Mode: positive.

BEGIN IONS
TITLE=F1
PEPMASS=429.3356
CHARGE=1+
57.0693 30 C4H9+
69.0690 23 C5H9+
85.1017 13 C6H13+
107.0875 19
123.1127 15
137.0580 17
151.0749 73 C9H11O2+
165.0508 14
165.0692 14 C13H9+
165.0941 21
167.0692 100 C9H11O3+
168.0712 18
207.1048 18
235.1322 17 C14H19O3+
247.1692 13 C16H23O2+
299.1021 15
303.2067 14
429.3372 36 C28H45O3+ precursor
END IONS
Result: Ion formula C28H45O3+; adduct and structure open. RT 25.6 min.

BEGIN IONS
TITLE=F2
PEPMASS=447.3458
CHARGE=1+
55.0541 5 C4H7+
57.0700 7 C4H9+
69.0699 15 C5H9+
71.0852 4 C5H11+
81.0697 5 C6H9+
83.0855 10 C6H11+
95.0851 6 C7H11+
97.1011 5 C7H13+
137.0593 11 C8H9O2+
139.0753 5 C8H11O2+
151.0752 16 C9H11O2+
165.0551 9 C9H9O3+
167.0700 100 C9H11O3+
168.0739 5
205.0859 5 C12H13O3+
207.1013 5 C12H15O3+
429.3349 8 C28H45O3+ (loss of H2O)
447.3459 18 C28H47O4+ precursor
END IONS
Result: Ion formula C28H47O4+; adduct and structure open. RT 25.5 min.

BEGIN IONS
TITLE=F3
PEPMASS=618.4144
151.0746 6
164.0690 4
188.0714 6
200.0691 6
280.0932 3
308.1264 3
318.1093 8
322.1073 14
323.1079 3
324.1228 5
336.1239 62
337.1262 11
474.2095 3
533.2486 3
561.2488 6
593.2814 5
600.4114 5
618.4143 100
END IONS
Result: Not annotated. RT 25.6 min.

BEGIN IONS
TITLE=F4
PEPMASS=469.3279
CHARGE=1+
55.0609 3
83.0875 2
137.1313 2
168.8675 2
186.9852 2
187.0357 100 C9H8NaO3+
188.0388 9
195.1237 4
350.1776 3
435.1285 2
469.3283 77 C28H46NaO4+ precursor
END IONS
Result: Ion formula C28H46NaO4+; adduct and structure open. Another ion of the same compound would help confirm this. RT 25.7 min.

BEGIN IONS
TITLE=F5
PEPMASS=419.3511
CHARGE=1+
57.0695 4 C4H9+
69.0708 6
81.0701 7 C6H9+
85.1028 4
95.0846 6 C7H11+
109.0649 9 C7H9O+
109.1012 7 C8H13+
137.0597 100 C8H9O2+
138.0631 16
149.0226 8
149.0945 5
163.0748 22 C10H11O2+
177.0898 71 C11H13O2+
178.0930 11
191.1069 25 C12H15O2+
205.1229 6 C13H17O2+
400.3284 5
401.3421 5 C27H45O2+ (loss of H2O)
END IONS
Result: Ion formula C27H47O3+; adduct and structure open. Class: Prenol lipids. RT 25.7 min.

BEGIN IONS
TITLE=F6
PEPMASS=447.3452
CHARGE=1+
55.0555 7
69.0695 19 C5H9+
81.0694 8 C6H9+
83.0862 14 C6H11+
95.0846 8 C7H11+
97.1008 7 C7H13+
109.1012 8 C8H13+
137.0594 19 C8H9O2+
151.0752 22 C9H11O2+
165.0543 18 C9H9O3+
165.0903 9 C10H13O2+
167.0699 100 C9H11O3+
168.0732 9
191.0695 6 C11H11O3+
205.0852 8 C12H13O3+
207.1013 7 C12H15O3+
429.3373 13 C28H45O3+ (loss of H2O)
447.3458 28 C28H47O4+ precursor
END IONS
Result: Ion formula C28H47O4+; adduct and structure open. RT 25.8 min.

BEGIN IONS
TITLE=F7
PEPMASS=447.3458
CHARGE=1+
55.0540 5 C4H7+
57.0698 7 C4H9+
69.0702 11 C5H9+
81.0695 6 C6H9+
83.0854 9 C6H11+
95.0855 5 C7H11+
97.1011 6 C7H13+
111.1159 4 C8H15+
137.0595 11 C8H9O2+
151.0748 16 C9H11O2+
165.0541 10 C9H9O3+
165.0903 4 C10H13O2+
167.0699 100 C9H11O3+
168.0746 5
205.0856 6 C12H13O3+
207.1015 7 C12H15O3+
429.3359 8 C28H45O3+ (loss of H2O)
447.3464 16 C28H47O4+ precursor
END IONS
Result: Ion formula C28H47O4+; adduct and structure open. RT 25.5 min.

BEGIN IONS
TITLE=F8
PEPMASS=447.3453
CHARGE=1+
55.0545 5 C4H7+
57.0702 6 C4H9+
69.0699 13 C5H9+
71.0856 6 C5H11+
81.0694 5 C6H9+
83.0856 12 C6H11+
95.0858 8 C7H11+
97.1007 9 C7H13+
137.0603 13 C8H9O2+
151.0760 13 C9H11O2+
165.0540 10 C9H9O3+
165.0922 5
167.0699 100 C9H11O3+
168.0726 7
189.0898 6 C12H13O2+
193.0856 7 C11H13O3+
429.3329 5 C28H45O3+ (loss of H2O)
447.3471 21 C28H47O4+ precursor
END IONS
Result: Ion formula C28H47O4+; adduct and structure open. RT 25.7 min.

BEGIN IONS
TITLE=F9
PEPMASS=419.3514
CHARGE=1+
57.0695 3
71.0867 4
81.0689 6 C6H9+
109.0642 11 C7H9O+
121.0636 7 C8H9O+
131.0843 3
137.0597 100 C8H9O2+
138.0628 12
149.0228 7
149.0953 4
163.0748 14 C10H11O2+
176.0807 3
177.0909 47 C11H13O2+
178.0949 6
191.1075 12
401.3380 3
402.3447 4
419.3510 3 C27H47O3+ precursor
END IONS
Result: Likely formula C27H46O3 ([M+H]+, ion C27H47O3+). Class: Prenol lipids. RT 25.7 min.
Chance of each structure for C27H46O3 [M+H]+: Cc1cc(O)cc2c1OC(C)(CCCC(C)CCCC(C)CCCC(C)CO)CC2: 49%; not listed: 51%

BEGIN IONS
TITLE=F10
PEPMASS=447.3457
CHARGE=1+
55.0541 6 C4H7+
57.0704 6 C4H9+
69.0699 14 C5H9+
81.0694 5 C6H9+
83.0853 9 C6H11+
95.0851 4 C7H11+
97.1010 7 C7H13+
137.0593 11 C8H9O2+
139.0752 5 C8H11O2+
151.0753 16 C9H11O2+
165.0542 10 C9H9O3+
165.0908 5 C10H13O2+
167.0700 100 C9H11O3+
189.0899 4 C12H13O2+
205.0856 7 C12H13O3+
207.1014 6 C12H15O3+
429.3369 8 C28H45O3+ (loss of H2O)
447.3460 19 C28H47O4+ precursor
END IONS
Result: Ion formula C28H47O4+; adduct and structure open. RT 25.5 min.

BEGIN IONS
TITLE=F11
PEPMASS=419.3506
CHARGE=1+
57.0708 3
69.0687 2
83.0844 4
95.0849 2
109.0647 4 C7H9O+
121.0643 6 C8H9O+
136.0517 3
137.0591 100 C8H9O2+
137.0958 3
138.0634 7
149.0230 8
149.0959 5 C10H13O+
159.0791 3
163.0766 18
177.0903 73 C11H13O2+
178.0942 5
191.1062 16 C12H15O2+
192.1074 3
END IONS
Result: Ion formula C27H47O3+; adduct and structure open. Class: Prenol lipids. RT 25.7 min.

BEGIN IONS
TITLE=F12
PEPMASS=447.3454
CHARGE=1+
55.0540 5 C4H7+
57.0702 7 C4H9+
69.0703 10 C5H9+
83.0852 15 C6H11+
95.0858 8 C7H11+
97.1013 10 C7H13+
123.1174 4 C9H15+
137.0604 13 C8H9O2+
139.0748 5 C8H11O2+
151.0748 16 C9H11O2+
165.0549 13 C9H9O3+
165.0916 6 C10H13O2+
167.0698 100 C9H11O3+
168.0737 6
205.0849 5 C12H13O3+
207.1011 5 C12H15O3+
429.3341 10 C28H45O3+ (loss of H2O)
447.3450 17 C28H47O4+ precursor
END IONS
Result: Ion formula C28H47O4+; adduct and structure open. RT 25.7 min.

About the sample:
Organism or sample type: Nepenthes x ventrata
Mass spectrometer: Bruker Daltonics maXis series
Preparation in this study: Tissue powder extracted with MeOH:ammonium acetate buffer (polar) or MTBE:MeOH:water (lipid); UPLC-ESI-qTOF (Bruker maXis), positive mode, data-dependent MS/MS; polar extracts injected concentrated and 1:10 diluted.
This injection: method: concentrated injection, positive mode; time: 72 h; treatment: fed Drosophila melanogaster; extract: polar (methanol buffer); material: leaf blade
Title: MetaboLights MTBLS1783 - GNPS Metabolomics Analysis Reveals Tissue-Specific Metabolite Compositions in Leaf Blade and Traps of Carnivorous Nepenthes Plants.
Keywords: GNPS Metabolomics MetaboLights
